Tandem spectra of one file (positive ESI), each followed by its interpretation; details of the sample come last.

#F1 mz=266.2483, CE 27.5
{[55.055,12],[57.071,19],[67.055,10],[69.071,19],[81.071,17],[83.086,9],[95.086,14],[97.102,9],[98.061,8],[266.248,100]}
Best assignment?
Composition C17H32NO+; not identified further.
Peak formulas, by exact mass: m/z 266.248 precursor; m/z 98.061 C5H8NO+; m/z 97.102 C7H13+; m/z 95.086 C7H11+; m/z 83.086 C6H11+; m/z 81.071 C6H9+; m/z 69.071 C5H9+; m/z 67.055 C5H7+; m/z 57.071 C4H9+; m/z 55.055 C4H7+

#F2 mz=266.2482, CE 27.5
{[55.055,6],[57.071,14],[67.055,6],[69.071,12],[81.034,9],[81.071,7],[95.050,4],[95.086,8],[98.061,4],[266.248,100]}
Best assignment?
Composition C17H32NO+; not identified further.
Peak formulas, by exact mass: m/z 266.248 precursor; m/z 98.061 C5H8NO+; m/z 95.086 C7H11+; m/z 95.050 C6H7O+; m/z 81.071 C6H9+; m/z 81.034 C5H5O+; m/z 69.071 C5H9+; m/z 67.055 C5H7+; m/z 57.071 C4H9+; m/z 55.055 C4H7+

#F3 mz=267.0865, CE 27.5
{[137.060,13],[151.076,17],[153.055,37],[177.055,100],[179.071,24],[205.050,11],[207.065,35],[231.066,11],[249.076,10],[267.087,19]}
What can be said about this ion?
Composition C13H15O6+; not identified further.
Peak formulas, by exact mass: m/z 267.087 precursor; m/z 249.076 C13H13O5+; m/z 231.066 C13H11O4+; m/z 207.065 C11H11O4+; m/z 205.050 C11H9O4+; m/z 179.071 C10H11O3+; m/z 177.055 C10H9O3+; m/z 153.055 C8H9O3+; m/z 151.076 C9H11O2+; m/z 137.060 C8H9O2+

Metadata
Source given for the study: Zanthoxylum armatum
Acquired on: Q Exactive
Title: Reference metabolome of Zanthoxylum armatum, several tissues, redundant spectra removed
